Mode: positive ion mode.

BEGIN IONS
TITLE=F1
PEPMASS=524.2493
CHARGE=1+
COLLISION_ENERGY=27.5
71.050 40 C4H7O+
85.029 42 C4H5O2+
91.055 20 C7H7+
119.049 20 C8H7O+
121.101 14
129.070 12 C10H9+
137.060 100 C8H9O2+
149.060 15 C9H9O2+
151.075 95 C9H11O2+
157.065 14 C11H9O+
161.060 14 C10H9O2+
163.075 31 C10H11O2+
167.085 11 C13H11+
175.075 15 C11H11O2+
177.091 28 C11H13O2+
177.164 13
189.091 32 C12H13O2+
195.080 24 C14H11O+
223.075 11 C15H11O2+
225.090 10
227.106 41 C15H15O2+
253.085 13
253.121 15
255.101 31 C16H15O3+
285.112 19 C17H17O4+
287.127 34
313.143 25
331.154 92
END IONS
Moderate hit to Icariside E4, COc1cc(C2Oc3c(OC)cc(CCCO)cc3C2CO)ccc1OC1OC(C)C(O)C(O)C1O; C26H34O10 as [M+NH4]+. The formula is firmer than the structure.

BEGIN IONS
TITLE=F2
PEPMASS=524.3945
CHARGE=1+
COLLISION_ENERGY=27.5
55.055 17 C4H7+
67.055 33 C5H7+
69.071 35 C5H9+
71.050 21 C4H7O+
79.055 31 C6H7+
81.070 61 C6H9+
85.065 19
91.055 39 C7H7+
93.070 100 C7H9+
95.049 17
95.086 49 C7H11+
105.070 70 C8H9+
107.086 66 C8H11+
109.101 63 C8H13+
111.081 17 C7H11O+
119.086 66 C9H11+
121.101 50 C9H13+
131.085 27 C10H11+
133.101 33 C10H13+
135.117 28 C10H15+
145.101 46 C11H13+
159.117 49 C12H15+
161.132 48 C12H17+
175.147 19 C13H19+
191.179 18
201.164 34 C15H21+
219.174 48 C15H23O+
237.184 26
END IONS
Level 3: related to the [M+NH4]+ ion of alisol A 24-acetate, CC(=O)OC(C(O)CC(C)C1=C2CC(O)C3C4(C)CCC(=O)C(C)(C)C4CCC3(C)C2(C)CC1)C(C)(C)O, with -C2H2 (-26.0157 Da). 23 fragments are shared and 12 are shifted. Likely C30H50O6, observed as [M+NH4]+. Suggests C2H2 fewer. The scaffold is a hypothesis.

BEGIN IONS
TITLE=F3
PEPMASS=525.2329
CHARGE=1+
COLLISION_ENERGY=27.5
103.054 8 C8H7+
117.070 3
131.049 18 C9H7O+
137.060 19 C8H9O2+
151.075 7 C9H11O2+
163.075 26 C10H11O2+
177.091 100 C11H13O2+
195.102 4
221.117 12 C13H17O3+
END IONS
Composition C26H37O11+; not identified further.

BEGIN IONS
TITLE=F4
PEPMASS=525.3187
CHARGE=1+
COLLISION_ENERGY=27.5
55.055 22 C4H7+
67.055 28 C5H7+
69.071 24 C5H9+
79.055 29 C6H7+
81.070 70 C6H9+
83.050 16 C5H7O+
85.065 16 C5H9O+
91.054 36 C7H7+
93.070 68 C7H9+
95.050 26 C6H7O+
95.086 39 C7H11+
105.070 72 C8H9+
107.086 59 C8H11+
109.065 17 C7H9O+
109.102 28 C8H13+
117.070 24 C9H9+
119.086 58 C9H11+
121.101 28 C9H13+
131.086 24 C10H11+
133.101 36 C10H13+
135.117 16 C10H15+
145.101 47 C11H13+
147.117 19 C11H15+
159.116 31 C12H15+
203.104 69 C11H16NaO2+
257.151 100 C15H22NaO2+
291.157 63 C15H24NaO4+
525.321 35 precursor
END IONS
Ion C30H46NaO6+, likely [M+Na]+ of C30H46O6; structure open.

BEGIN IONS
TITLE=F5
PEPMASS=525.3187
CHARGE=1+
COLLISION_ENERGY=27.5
55.055 22 C4H7+
67.055 28 C5H7+
69.071 24 C5H9+
79.055 29 C6H7+
81.070 70 C6H9+
83.050 16 C5H7O+
85.065 16 C5H9O+
91.054 36 C7H7+
93.070 68 C7H9+
95.050 26 C6H7O+
95.086 39 C7H11+
105.070 72 C8H9+
107.086 59 C8H11+
109.065 17 C7H9O+
109.102 28 C8H13+
117.070 24 C9H9+
119.086 58 C9H11+
121.101 28 C9H13+
131.086 24 C10H11+
133.101 36 C10H13+
135.117 16 C10H15+
145.101 47 C11H13+
147.117 19 C11H15+
159.116 31 C12H15+
203.104 69 C11H16NaO2+
257.151 100 C15H22NaO2+
291.157 63 C15H24NaO4+
525.321 35 precursor
END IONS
Ion C30H46NaO6+, likely [M+Na]+ of C30H46O6; structure open.

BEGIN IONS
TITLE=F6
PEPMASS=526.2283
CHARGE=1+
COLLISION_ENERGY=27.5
67.055 5 C5H7+
69.034 4 C4H5O+
69.071 5 C5H9+
81.070 15 C6H9+
85.029 14 C4H5O2+
91.055 5 C7H7+
93.070 5 C7H9+
95.086 12 C7H11+
97.029 4
103.055 22 C8H7+
107.086 5 C8H11+
109.102 6 C8H13+
119.049 3
121.101 4
123.117 3
131.049 100 C9H7O+
137.060 26 C8H9O2+
147.044 32 C9H7O2+
147.080 6 C10H11O+
149.060 5 C9H9O2+
149.132 3
151.075 6 C9H11O2+
161.059 4
162.067 4
163.075 49 C10H11O2+
175.075 17 C11H11O2+
193.086 14 C11H13O3+
317.138 10 C18H21O5+
END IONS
Ion C25H36NO11+, likely [M+NH4]+ of C25H32O11; structure open.
Structure candidates for C25H32O11 [M+NH4]+, most likely first: 0.06 4,7'-Epoxy-3'-methoxy-4',5,9,9'-lignanetetrol 9'-glucoside, COc1cc(C2Oc3c(O)cc(CCCO)cc3C2COC2OC(CO)C(O)C(O)C2O)ccc1O; 0.04 COc1cc(C2Oc3cc(CCCO)ccc3OC2COC2OC(CO)C(O)C(O)C2O)ccc1O (in silico); 0.90 something else

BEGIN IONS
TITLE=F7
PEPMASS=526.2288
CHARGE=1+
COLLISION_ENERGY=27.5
69.034 6 C4H5O+
81.034 4
81.070 6 C6H9+
85.029 22 C4H5O2+
91.055 4 C7H7+
93.070 3
95.086 5 C7H11+
97.029 6 C5H5O2+
103.054 20 C8H7+
107.086 3
109.029 3
109.102 4
119.049 3
121.065 4
131.049 100 C9H7O+
137.060 24 C8H9O2+
147.044 35 C9H7O2+
147.080 6 C10H11O+
149.060 4 C9H9O2+
151.075 6 C9H11O2+
161.060 3
162.067 3
163.075 49 C10H11O2+
175.075 17 C11H11O2+
193.086 15 C11H13O3+
197.117 16 C11H17O3+
317.138 13 C18H21O5+
526.232 4 precursor
END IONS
Ion C25H36NO11+, likely [M+NH4]+ of C25H32O11; structure open.
Structure candidates for C25H32O11 [M+NH4]+, most likely first: 0.06 4,7'-Epoxy-3'-methoxy-4',5,9,9'-lignanetetrol 9'-glucoside, COc1cc(C2Oc3c(O)cc(CCCO)cc3C2COC2OC(CO)C(O)C(O)C2O)ccc1O; 0.04 COc1cc(C2Oc3cc(CCCO)ccc3OC2COC2OC(CO)C(O)C(O)C2O)ccc1O (in silico); 0.90 something else

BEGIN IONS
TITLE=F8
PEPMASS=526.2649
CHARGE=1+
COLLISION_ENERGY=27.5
85.029 2
155.085 11 C12H11+
156.093 5
167.085 6 C13H11+
169.101 9 C13H13+
182.109 16 C14H14+•
197.132 100 C15H17+
END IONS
Ion C26H40NO10+, likely [M+NH4]+ of C26H36O10; structure open.

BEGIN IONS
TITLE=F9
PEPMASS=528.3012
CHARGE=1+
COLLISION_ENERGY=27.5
55.019 7 C3H3O+
55.055 13 C4H7+
57.034 10 C3H5O+
57.071 22 C4H9+
59.050 5 C3H7O+
61.029 5 C2H5O2+
69.034 14 C4H5O+
69.071 100 C5H9+
71.050 9 C4H7O+
71.086 16 C5H11+
73.029 13 C3H5O2+
73.065 21 C4H9O+
81.070 6 C6H9+
83.086 5 C6H11+
85.029 26 C4H5O2+
85.102 8 C6H13+
89.060 42 C4H9O2+
95.086 4
97.029 16 C5H5O2+
111.117 99 C8H15+
115.039 7 C5H7O3+
127.039 5 C6H7O3+
129.127 86 C8H17O+
133.050 7 C5H9O4+
137.060 4
145.050 5 C6H9O4+
199.169 17 C12H23O2+
217.180 30 C12H25O3+
END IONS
Ion C23H46NO12+, likely [M+NH4]+ of C23H42O12; structure open.

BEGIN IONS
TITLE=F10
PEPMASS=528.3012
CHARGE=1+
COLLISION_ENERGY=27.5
55.019 6 C3H3O+
55.055 16 C4H7+
57.034 12 C3H5O+
57.071 25 C4H9+
59.050 6 C3H7O+
61.029 6 C2H5O2+
69.034 12 C4H5O+
69.071 96 C5H9+
71.013 3
71.050 8 C4H7O+
71.086 15 C5H11+
73.029 11 C3H5O2+
73.065 19 C4H9O+
83.086 4
85.029 26 C4H5O2+
85.102 7 C6H13+
89.060 42 C4H9O2+
97.029 15 C5H5O2+
105.070 3
111.117 100 C8H15+
115.039 5 C5H7O3+
119.085 3
127.039 5 C6H7O3+
129.127 82 C8H17O+
133.050 5 C5H9O4+
145.049 5 C6H9O4+
199.169 14 C12H23O2+
217.180 28 C12H25O3+
END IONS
Ion C23H46NO12+, likely [M+NH4]+ of C23H42O12; structure open.

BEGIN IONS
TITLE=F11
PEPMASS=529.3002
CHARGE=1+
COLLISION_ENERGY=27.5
55.055 14 C4H7+
57.034 9 C3H5O+
67.055 24 C5H7+
69.071 18 C5H9+
79.055 20 C6H7+
81.070 36 C6H9+
83.050 10 C5H7O+
91.055 24 C7H7+
93.070 32 C7H9+
95.050 16 C6H7O+
95.086 20 C7H11+
105.070 33 C8H9+
107.049 8 C7H7O+
107.086 20 C8H11+
109.065 13 C7H9O+
117.070 8 C9H9+
119.086 22 C9H11+
121.065 15 C8H9O+
121.101 15 C9H13+
131.085 20 C10H11+
133.101 20 C10H13+
135.081 8 C9H11O+
145.101 18 C11H13+
147.117 12 C11H15+
159.117 9 C12H15+
275.200 52 C18H27O2+
277.176 9
349.237 100 C21H33O4+
END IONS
Composition C27H45O10+; not identified further.
Structure candidates for C27H44O10 [M+H]+, most likely first: 0.11 CCC=CCC1C(=O)C=CC1CCCCCCCC(=O)OCC(O)COC1OC(CO)C(O)C(O)C1O; 0.89 something else

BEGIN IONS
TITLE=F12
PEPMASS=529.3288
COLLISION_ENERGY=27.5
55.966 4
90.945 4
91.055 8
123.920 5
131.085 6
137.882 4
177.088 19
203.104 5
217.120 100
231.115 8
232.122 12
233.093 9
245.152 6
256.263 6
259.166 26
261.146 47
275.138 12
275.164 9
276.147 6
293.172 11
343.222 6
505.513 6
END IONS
No annotation.

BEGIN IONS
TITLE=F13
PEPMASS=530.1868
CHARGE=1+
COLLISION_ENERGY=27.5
83.050 4 C5H7O+
91.055 7 C7H7+
107.049 4
111.044 3
119.049 27 C8H7O+
133.065 5 C9H9O+
147.044 100 C9H7O2+
159.044 5 C10H7O2+
211.075 2
239.070 2
303.086 5
321.097 4 C16H17O7+
477.138 6
495.148 5
END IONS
Ion C23H32NO13+, likely [M+NH4]+ of C23H28O13; structure open.

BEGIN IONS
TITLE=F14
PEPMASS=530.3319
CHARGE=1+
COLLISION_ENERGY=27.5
55.055 30 C4H7+
57.034 29 C3H5O+
67.055 46 C5H7+
79.055 51 C6H7+
81.034 100 C5H5O+
81.070 58 C6H9+
83.050 36 C5H7O+
83.086 30 C6H11+
85.029 46 C4H5O2+
91.055 65 C7H7+
93.070 35 C7H9+
95.049 41 C6H7O+
95.086 24 C7H11+
105.070 53 C8H9+
107.086 19 C8H11+
119.086 42 C9H11+
121.101 17 C9H13+
129.070 16 C10H9+
131.085 22 C10H11+
133.101 24 C10H13+
147.116 22 C11H15+
157.101 21 C12H13+
175.111 19 C12H15O+
193.122 55 C12H17O2+
211.132 63 C12H19O3+
267.159 21 C15H23O4+
285.169 73 C15H25O5+
495.295 34 C27H43O8+ (H2O + NH3 lost)
END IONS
Ion C27H48NO9+, likely [M+NH4]+ of C27H44O9; structure open.

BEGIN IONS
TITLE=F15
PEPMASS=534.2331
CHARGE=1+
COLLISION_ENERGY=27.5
79.055 5 C6H7+
91.055 4 C7H7+
107.049 7 C7H7O+
119.049 7 C8H7O+
121.065 4 C8H9O+
122.036 7
135.044 5 C8H7O2+
137.060 100 C8H9O2+
147.044 9 C9H7O2+
149.060 8 C9H9O2+
151.075 3
153.070 3
161.059 4
165.070 7 C13H9+
167.070 5 C9H11O3+
179.070 3
181.064 4
183.080 5 C13H11O+
211.075 6 C14H11O2+
213.091 2
221.059 3
225.090 2
265.085 5 C17H13O3+
271.096 24
273.111 2
285.111 6
297.112 6 C18H17O4+
315.122 7 C18H19O5+
END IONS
Ion C27H36NO10+, likely [M+NH4]+ of C27H32O10; structure open.
Structure candidates for C27H32O10 [M+NH4]+, most likely first: 0.44 COc1cc(C(O)C(CO)Oc2ccc(C(O)C(CO)c3ccc(O)c(OC)c3)cc2OC)ccc1O; 0.06 COc1cc(C(O)C(CO)Oc2ccc(C(O)C(CO)Oc3ccccc3OC)cc2OC)ccc1O; 0.50 something else

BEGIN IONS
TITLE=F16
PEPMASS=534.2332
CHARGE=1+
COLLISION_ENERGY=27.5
79.055 4
91.055 4
94.042 2
107.049 4 C7H7O+
119.049 6 C8H7O+
121.065 3
122.036 6
135.044 4
137.060 100 C8H9O2+
147.044 8 C9H7O2+
149.060 7 C9H9O2+
151.075 2
153.070 2
161.059 3
165.069 4
167.070 3
179.070 2
181.065 3
183.080 2
211.076 2
221.060 2
253.086 2
265.085 3
271.096 14 C16H15O4+
273.112 2
285.112 4
297.112 4
315.122 6 C18H19O5+
END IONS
Ion C27H36NO10+, likely [M+NH4]+ of C27H32O10; structure open.
Structure candidates for C27H32O10 [M+NH4]+, most likely first: 0.44 COc1cc(C(O)C(CO)Oc2ccc(C(O)C(CO)c3ccc(O)c(OC)c3)cc2OC)ccc1O; 0.06 COc1cc(C(O)C(CO)Oc2ccc(C(O)C(CO)Oc3ccccc3OC)cc2OC)ccc1O; 0.50 something else

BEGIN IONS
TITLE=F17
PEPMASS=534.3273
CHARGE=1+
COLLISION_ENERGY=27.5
55.055 4 C4H7+
57.034 6 C3H5O+
67.055 5 C5H7+
69.034 6 C4H5O+
69.071 7 C5H9+
73.029 9 C3H5O2+
79.055 6 C6H7+
81.070 18 C6H9+
85.029 21 C4H5O2+
91.055 4 C7H7+
93.070 28 C7H9+
95.086 14 C7H11+
97.029 11 C5H5O2+
105.070 4
107.086 21
109.102 15 C8H13+
115.039 4 C5H7O3+
121.101 15 C9H13+
123.117 33 C9H15+
127.039 4 C6H7O3+
133.050 7 C5H9O4+
135.117 17 C10H15+
145.049 6 C6H9O4+
149.132 100 C11H17+
163.060 4 C6H11O5+
205.195 34 C15H25+
259.081 3 C11H15O7+
295.102 4 C11H19O9+
END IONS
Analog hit: Linalyl beta-vicianoside | C=CC(C)(CCC=C(C)C)OC1OC(COC2OCC(O)C(O)C2O)C(O)C(O)C1O | [M+NH4]+ | delta +68.0626 | +C5H8. 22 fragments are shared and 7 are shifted. That gives C26H44O10 ([M+NH4]+). The scaffold is a hypothesis.

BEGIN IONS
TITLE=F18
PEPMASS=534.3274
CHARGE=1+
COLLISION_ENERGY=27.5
55.019 13 C3H3O+
57.034 20 C3H5O+
61.029 11 C2H5O2+
67.055 10 C5H7+
69.034 28 C4H5O+
69.071 11 C5H9+
73.029 29 C3H5O2+
81.070 23 C6H9+
85.029 100 C4H5O2+
93.070 16 C7H9+
95.086 52 C7H11+
97.029 45 C5H5O2+
107.086 19
109.029 8 C6H5O2+
109.101 27 C8H13+
115.039 21 C5H7O3+
121.101 15 C9H13+
123.117 20 C9H15+
127.039 24 C6H7O3+
131.049 10
133.050 29 C5H9O4+
135.117 15 C10H15+
145.049 25 C6H9O4+
149.132 23 C11H17+
163.060 20 C6H11O5+
205.195 35 C15H25+
259.081 13 C11H15O7+
295.102 9 C11H19O9+
END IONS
Level 3: related to the [M+NH4]+ ion of Linalyl beta-vicianoside, C=CC(C)(CCC=C(C)C)OC1OC(COC2OCC(O)C(O)C2O)C(O)C(O)C1O, with +C5H8 (+68.0626 Da). (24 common, 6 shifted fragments) That gives C26H44O10 ([M+NH4]+). The formula is firmer than the structure.

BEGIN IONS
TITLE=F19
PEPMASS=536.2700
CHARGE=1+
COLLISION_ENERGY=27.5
55.055 9 C4H7+
57.034 12 C3H5O+
69.034 18 C4H5O+
73.029 13 C3H5O2+
85.029 22 C4H5O2+
91.055 8 C7H7+
93.070 13 C7H9+
95.086 9 C7H11+
97.029 17 C5H5O2+
105.070 26 C8H9+
107.086 28 C8H11+
109.065 9 C7H9O+
109.101 10 C8H13+
119.085 45 C9H11+
121.065 8 C8H9O+
121.101 13 C9H13+
131.085 9 C10H11+
133.101 12 C10H13+
145.101 13 C11H13+
147.117 19 C11H15+
149.096 12 C10H13O+
156.093 13 C12H12+•
159.117 25 C12H15+
161.132 23 C12H17+
171.117 14 C13H15+
177.127 12 C12H17O+
189.127 29 C13H17O+
207.138 100 C13H19O2+
END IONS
Ion C24H42NO12+, likely [M+NH4]+ of C24H38O12; structure open.

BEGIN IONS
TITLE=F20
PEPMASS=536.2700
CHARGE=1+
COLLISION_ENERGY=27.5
55.055 9 C4H7+
57.034 12 C3H5O+
69.034 18 C4H5O+
73.029 13 C3H5O2+
85.029 22 C4H5O2+
91.055 8 C7H7+
93.070 13 C7H9+
95.086 9 C7H11+
97.029 17 C5H5O2+
105.070 26 C8H9+
107.086 28 C8H11+
109.065 9 C7H9O+
109.101 10 C8H13+
119.085 45 C9H11+
121.065 8 C8H9O+
121.101 13 C9H13+
131.085 9 C10H11+
133.101 12 C10H13+
145.101 13 C11H13+
147.117 19 C11H15+
149.096 12 C10H13O+
156.093 13 C12H12+•
159.117 25 C12H15+
161.132 23 C12H17+
171.117 14 C13H15+
177.127 12 C12H17O+
189.127 29 C13H17O+
207.138 100 C13H19O2+
END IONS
Ion C24H42NO12+, likely [M+NH4]+ of C24H38O12; structure open.

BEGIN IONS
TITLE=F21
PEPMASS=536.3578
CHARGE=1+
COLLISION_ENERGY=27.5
67.055 32 C5H7+
69.070 26 C5H9+
79.055 43 C6H7+
81.070 91 C6H9+
83.050 25 C5H7O+
91.055 58 C7H7+
93.070 76 C7H9+
95.049 22 C6H7O+
95.086 46 C7H11+
105.070 84 C8H9+
107.086 94 C8H11+
109.065 26 C7H9O+
109.101 20 C8H13+
119.086 64 C9H11+
121.101 40 C9H13+
131.085 45 C10H11+
133.101 50 C10H13+
135.080 70 C9H11O+
137.060 20 C8H9O2+
143.085 22 C11H11+
145.101 39 C11H13+
147.117 22 C11H15+
157.101 34 C12H13+
159.117 27 C12H15+
161.096 44 C11H13O+
181.122 23 C11H17O2+
217.158 100 C15H21O+
251.164 84 C15H23O3+
END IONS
Composition C30H50NO7+; not identified further.

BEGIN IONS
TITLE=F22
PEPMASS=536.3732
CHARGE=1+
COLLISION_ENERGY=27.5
67.055 5 C5H7+
69.071 6 C5H9+
79.055 4 C6H7+
81.070 11 C6H9+
91.055 7 C7H7+
93.070 16 C7H9+
95.086 11 C7H11+
103.055 33 C8H7+
105.070 15 C8H9+
107.086 13 C8H11+
109.101 6 C8H13+
117.070 4
119.086 16 C9H11+
121.101 12 C9H13+
131.049 100 C9H7O+
131.085 4 C10H11+
133.101 9 C10H13+
135.117 5 C10H15+
145.101 5 C11H13+
147.117 5 C11H15+
149.132 5 C11H17+
159.117 4
161.132 4
175.148 5 C13H19+
217.158 4
235.169 4 C15H23O2+
353.284 6 C25H37O+
501.335 22 C34H45O3+ (H2O + NH3 lost)
END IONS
Best ion formula, uncertain: C34H50NO4+.

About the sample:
Study organism: Illicium henryi
Instrument: Q Exactive
Dataset: Reference metabolome of Illicium henryi, several tissues, redundant spectra removed
